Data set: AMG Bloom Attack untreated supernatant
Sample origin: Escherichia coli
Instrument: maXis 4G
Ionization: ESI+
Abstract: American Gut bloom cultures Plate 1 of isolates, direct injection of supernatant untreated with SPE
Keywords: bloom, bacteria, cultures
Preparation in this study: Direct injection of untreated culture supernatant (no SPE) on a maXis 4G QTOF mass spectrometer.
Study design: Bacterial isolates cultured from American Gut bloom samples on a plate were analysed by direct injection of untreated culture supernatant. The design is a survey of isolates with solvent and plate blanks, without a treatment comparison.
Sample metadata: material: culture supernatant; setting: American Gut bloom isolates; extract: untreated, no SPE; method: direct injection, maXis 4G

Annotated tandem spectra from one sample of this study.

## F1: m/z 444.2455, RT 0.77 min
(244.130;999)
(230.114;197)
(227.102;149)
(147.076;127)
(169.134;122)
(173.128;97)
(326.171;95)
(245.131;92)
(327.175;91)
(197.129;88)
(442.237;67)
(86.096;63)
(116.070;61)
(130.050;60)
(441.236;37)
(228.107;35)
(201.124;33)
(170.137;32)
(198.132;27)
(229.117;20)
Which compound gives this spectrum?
C19H34N5O7+; most likely C19H33N5O7 as [M+H]+. No structure assigned.
Possible structures for C19H33N5O7 [M+H]+ (probability): 0.09 CCC(C)C(NC(=O)C(N)CO)C(=O)N1CCCC1C(=O)NC(CCC(N)=O)C(=O)O (in silico) | 0.06 CC(C)CC(NC(=O)C(N)CO)C(=O)N1CCCC1C(=O)NC(CCC(N)=O)C(=O)O (in silico) | 0.85 other
Assigned peaks: 86.096 C5H12N+ | 116.070 C5H10NO2+ | 130.050 C5H8NO3+ | 147.076 C5H11N2O3+ | 169.134 C9H17N2O+ | 173.128 C8H17N2O2+ | 197.129 C10H17N2O2+ | 227.102 C10H15N2O4+ | 230.114 C9H16N3O4+ | 244.130 C10H18N3O4+ | 326.171 C15H24N3O5+

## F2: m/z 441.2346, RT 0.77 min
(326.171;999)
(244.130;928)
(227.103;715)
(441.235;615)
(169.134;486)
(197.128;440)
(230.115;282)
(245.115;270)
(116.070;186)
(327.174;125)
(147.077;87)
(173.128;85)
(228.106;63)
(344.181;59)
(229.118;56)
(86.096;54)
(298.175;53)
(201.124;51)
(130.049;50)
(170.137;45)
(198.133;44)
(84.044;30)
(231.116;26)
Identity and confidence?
C20H33N4O7+; most likely C20H32N4O7 as [M+H]+. No structure assigned.
Possible structures for C20H32N4O7 [M+H]+ (probability): 0.14 CC(C)C(NC(=O)C1CCCN1)C(=O)NC(CCC(=O)O)C(=O)N1CCCC1C(=O)O (in silico) | 0.86 other
Assigned peaks: 86.096 C5H12N+ | 116.070 C5H10NO2+ | 130.049 C5H8NO3+ | 147.077 C5H11N2O3+ | 169.134 C9H17N2O+ | 173.128 C8H17N2O2+ | 197.128 C10H17N2O2+ | 201.124 C9H17N2O3+ | 227.103 C10H15N2O4+ | 229.118 C10H17N2O4+ | 230.115 C9H16N3O4+ | 244.130 C10H18N3O4+ | 245.115 C10H17N2O5+ | 298.175 C14H24N3O4+ | 326.171 C15H24N3O5+ | 344.181 C15H26N3O6+ (C5H7NO lost) | 441.235 C20H33N4O7+ (precursor)

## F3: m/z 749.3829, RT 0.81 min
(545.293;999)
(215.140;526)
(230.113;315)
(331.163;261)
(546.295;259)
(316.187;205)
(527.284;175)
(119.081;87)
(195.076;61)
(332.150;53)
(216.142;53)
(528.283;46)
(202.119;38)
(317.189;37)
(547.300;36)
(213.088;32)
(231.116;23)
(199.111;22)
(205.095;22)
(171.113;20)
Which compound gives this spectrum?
Unknown.

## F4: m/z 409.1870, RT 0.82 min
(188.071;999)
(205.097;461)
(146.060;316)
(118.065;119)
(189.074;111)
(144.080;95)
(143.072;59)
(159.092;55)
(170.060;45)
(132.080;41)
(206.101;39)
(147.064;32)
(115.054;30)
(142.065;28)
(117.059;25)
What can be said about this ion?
Ion formula C22H25N4O4+; adduct and structure open. Class: Indoles and derivatives.
Possible structures for C11H12N2O2 [2M+H]+ (probability): 0.30 Tryptophan, NC(Cc1c[nH]c2ccccc12)C(=O)O | 0.70 other
Assigned peaks: 118.065 C8H8N+ | 132.080 C9H10N+ | 144.080 C10H10N+ | 146.060 C9H8NO+ | 159.092 C10H11N2+ | 170.060 C11H8NO+ | 188.071 C11H10NO2+ | 205.097 C11H13N2O2+

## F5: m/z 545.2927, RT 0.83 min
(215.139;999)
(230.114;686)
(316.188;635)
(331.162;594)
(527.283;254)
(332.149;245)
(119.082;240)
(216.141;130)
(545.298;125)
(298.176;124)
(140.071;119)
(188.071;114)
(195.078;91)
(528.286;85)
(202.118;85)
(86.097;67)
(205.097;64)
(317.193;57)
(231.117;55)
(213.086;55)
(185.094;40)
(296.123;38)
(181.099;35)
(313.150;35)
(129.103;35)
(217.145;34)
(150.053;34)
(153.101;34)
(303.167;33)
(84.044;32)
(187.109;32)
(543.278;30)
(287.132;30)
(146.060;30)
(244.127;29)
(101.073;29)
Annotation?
C23H41N6O9+; most likely C23H40N6O9 as [M+H]+. No structure assigned. Class: Carboxylic acids and derivatives.
Possible structures for C23H40N6O9 [M+H]+ (probability): 0.22 CC(C)C(NC(=O)C1CCCN1C(=O)C(NC(=O)C(CCC(N)=O)NC(=O)C(N)C(C)O)C(C)O)C(=O)O (in silico) | 0.78 other
Assigned peaks: 86.097 C5H12N+ | 119.082 C4H11N2O2+ | 140.071 C7H10NO2+ | 188.071 C11H10NO2+ | 205.097 C11H13N2O2+ | 213.086 C9H13N2O4+ | 215.139 C10H19N2O3+ | 230.114 C9H16N3O4+ | 298.176 C14H24N3O4+ | 316.188 C14H26N3O5+ | 331.162 C13H23N4O6+ | 332.149 C15H24O8+• | 527.283 C23H39N6O8+ (H2O lost) | 545.298 C23H41N6O9+ (precursor)

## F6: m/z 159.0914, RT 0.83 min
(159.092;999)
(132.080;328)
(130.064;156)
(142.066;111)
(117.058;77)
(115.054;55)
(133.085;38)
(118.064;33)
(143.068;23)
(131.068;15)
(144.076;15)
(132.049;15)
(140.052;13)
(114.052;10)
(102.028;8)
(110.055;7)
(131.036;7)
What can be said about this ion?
C10H11N2+; most likely C10H10N2 as [M+H]+. No structure assigned.
Possible structures for C10H10N2 [M+H]+ (probability): 0.29 1,2,3,4-tetrahydropyrrolo[2,3-b]indole, c1ccc2c3c([nH]c2c1)NCC3 | 0.07 4-(1H-pyridin-4-ylidene)-1H-pyridine, C1=CC(=C2C=CNC=C2)C=CN1 | 0.05 3-(aziridin-2-yl)-1H-indole, c1ccc2c(C3CN3)c[nH]c2c1 | 0.05 1,2,3,4-tetrahydropyrrolo[3,4-b]indole, c1ccc2c3c([nH]c2c1)CNC3 | 0.04 2-(1H-indol-3-yl)ethanimine, N=CCc1c[nH]c2ccccc12 | 0.50 other
Assigned peaks: 115.054 C9H7+ (CH4N2 lost) | 117.058 C8H7N+• | 130.064 C9H8N+ (CH3N lost) | 132.080 C9H10N+ (HCN lost) | 142.066 C10H8N+ (NH3 lost) | 159.092 C10H11N2+ (precursor)

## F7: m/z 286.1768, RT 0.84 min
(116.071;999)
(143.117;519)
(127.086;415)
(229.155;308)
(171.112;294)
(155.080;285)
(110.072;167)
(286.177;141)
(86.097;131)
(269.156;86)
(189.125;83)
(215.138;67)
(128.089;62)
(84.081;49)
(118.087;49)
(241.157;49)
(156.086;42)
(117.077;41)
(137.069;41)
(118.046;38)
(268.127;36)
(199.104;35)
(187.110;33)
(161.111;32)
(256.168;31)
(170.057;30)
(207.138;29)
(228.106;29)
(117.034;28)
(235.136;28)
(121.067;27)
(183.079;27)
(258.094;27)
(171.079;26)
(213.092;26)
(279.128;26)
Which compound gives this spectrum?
C13H24N3O4+; most likely C13H23N3O4 as [M+H]+. No structure assigned. Class: Carboxylic acids and derivatives.
Possible structures for C13H23N3O4 [M+H]+ (probability): 0.15 Gly-Leu-Pro, CC(C)CC(NC(=O)CN)C(=O)N1CCCC1C(=O)O | 0.05 Gly-Ile-Pro, CCC(C)C(NC(=O)CN)C(=O)N1CCCC1C(=O)O | 0.80 other
Assigned peaks: 84.081 C5H10N+ | 86.097 C5H12N+ | 110.072 C5H8N3+ | 116.071 C5H10NO2+ | 118.087 C5H12NO2+ | 127.086 C6H11N2O+ | 143.117 C7H15N2O+ | 171.112 C8H15N2O2+ | 215.138 C10H19N2O3+ (C3H5NO lost) | 229.155 C11H21N2O3+ (C2H3NO lost) | 286.177 C13H24N3O4+ (precursor)

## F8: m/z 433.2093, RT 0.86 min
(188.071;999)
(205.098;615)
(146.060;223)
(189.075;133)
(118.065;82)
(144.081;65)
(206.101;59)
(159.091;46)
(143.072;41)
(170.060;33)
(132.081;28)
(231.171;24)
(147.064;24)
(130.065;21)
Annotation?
C21H29N4O6+; most likely C21H28N4O6 as [M+H]+. No structure assigned.
Assigned peaks: 118.065 C8H8N+ | 144.081 C10H10N+ | 146.060 C9H8NO+ | 159.091 C10H11N2+ | 188.071 C11H10NO2+ | 205.098 C11H13N2O2+

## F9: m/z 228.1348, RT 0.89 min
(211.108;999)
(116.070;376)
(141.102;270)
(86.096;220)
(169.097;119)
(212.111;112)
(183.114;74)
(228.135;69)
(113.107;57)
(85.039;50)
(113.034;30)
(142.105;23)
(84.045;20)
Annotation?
Ion formula C10H18N3O3+; adduct and structure open.
Possible structures for C10H17N3O3 [M+H]+ (probability): 0.18 CC(C)CC1NC(=O)C(CC(N)=O)NC1=O | 0.15 Cordycedipeptide A, CCC(C)C1NC(=O)C(CC(N)=O)NC1=O | 0.67 other
Assigned peaks: 86.096 C5H12N+ | 113.107 C6H13N2+ | 116.070 C5H10NO2+ | 141.102 C7H13N2O+ (C3H5NO2 lost) | 169.097 C8H13N2O2+ (C2H5NO lost) | 183.114 C9H15N2O2+ (CH3NO lost) | 211.108 C10H15N2O3+ (NH3 lost) | 228.135 C10H18N3O3+ (precursor)

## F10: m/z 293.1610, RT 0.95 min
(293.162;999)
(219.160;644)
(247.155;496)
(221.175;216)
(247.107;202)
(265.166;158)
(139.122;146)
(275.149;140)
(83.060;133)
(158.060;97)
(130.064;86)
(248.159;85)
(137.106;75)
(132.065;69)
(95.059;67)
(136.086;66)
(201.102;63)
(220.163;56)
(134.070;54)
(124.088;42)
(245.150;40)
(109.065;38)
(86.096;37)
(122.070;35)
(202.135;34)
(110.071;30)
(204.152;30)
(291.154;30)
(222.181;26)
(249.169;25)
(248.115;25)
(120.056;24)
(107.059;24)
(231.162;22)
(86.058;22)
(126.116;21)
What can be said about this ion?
Ion formula C14H21N4O3+; adduct and structure open. Class: Carboxylic acids and derivatives.
Possible structures for C14H20N4O3 [M+H]+ (probability): 0.10 CC(C)CC1NC=CN(C(Cc2cnc[nH]2)C(=O)O)C1=O (in silico) | 0.90 other
Assigned peaks: 83.060 C4H7N2+ | 86.096 C5H12N+ | 95.059 C5H7N2+ | 109.065 C7H9O+ | 110.071 C5H8N3+ | 124.088 C6H10N3+ | 132.065 C5H10NO3+ | 139.122 C8H15N2+ | 158.060 C10H8NO+ | 201.102 C12H13N2O+ (C2H8N2O2 lost) | 202.135 C12H16N3+ (C2H5NO3 lost) | 219.160 C12H19N4+ (C2H2O3 lost) | 221.175 C12H21N4+ (C2O3 lost) | 247.107 C13H15N2O3+ (CH6N2 lost) | 247.155 C13H19N4O+ (CH2O2 lost) | 265.166 C13H21N4O2+ (CO lost) | 275.149 C14H19N4O2+ (H2O lost) | 293.162 C14H21N4O3+ (precursor)

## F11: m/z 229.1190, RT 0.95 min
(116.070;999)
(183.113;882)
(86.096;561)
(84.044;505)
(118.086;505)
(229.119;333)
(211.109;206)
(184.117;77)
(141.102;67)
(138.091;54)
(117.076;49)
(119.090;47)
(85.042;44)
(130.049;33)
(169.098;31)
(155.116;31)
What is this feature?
[M+H]+ of C10H16N2O4. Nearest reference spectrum Pyroglutamylvaline, CC(C)C(NC(=O)C1CCC(=O)N1)C(=O)O; the fit is partial, so an isomer is as likely. Compound class: Organic acids and derivatives / Carboxylic acids and derivatives.
Assigned peaks: 84.044 C4H6NO+ | 86.096 C5H12N+ | 116.070 C5H10NO2+ | 118.086 C5H12NO2+ | 138.091 C8H12NO+ (C2H5NO3 lost) | 183.113 C9H15N2O2+ (CH2O2 lost) | 211.109 C10H15N2O3+ (H2O lost) | 229.119 C10H17N2O4+ (precursor)

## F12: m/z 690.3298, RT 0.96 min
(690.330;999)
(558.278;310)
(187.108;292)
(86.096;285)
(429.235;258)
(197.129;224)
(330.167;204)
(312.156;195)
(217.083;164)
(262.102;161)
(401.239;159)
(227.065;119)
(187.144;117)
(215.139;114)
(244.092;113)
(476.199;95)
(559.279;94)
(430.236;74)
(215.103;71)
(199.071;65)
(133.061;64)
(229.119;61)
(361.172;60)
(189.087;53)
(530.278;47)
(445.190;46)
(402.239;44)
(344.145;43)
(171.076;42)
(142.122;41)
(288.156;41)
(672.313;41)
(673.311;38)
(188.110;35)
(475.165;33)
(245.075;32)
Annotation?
C28H48N7O13+; most likely C28H47N7O13 as [M+H]+. No structure assigned.
Assigned peaks: 86.096 C5H12N+ | 133.061 C4H9N2O3+ | 171.076 C7H11N2O3+ | 187.108 C8H15N2O3+ | 187.144 C9H19N2O2+ | 197.129 C10H17N2O2+ | 199.071 C8H11N2O4+ | 215.139 C10H19N2O3+ | 402.239 C22H32N3O4+ | 476.199 C18H30N5O10+ | 558.278 C24H40N5O10+ | 690.330 C28H48N7O13+ (precursor)
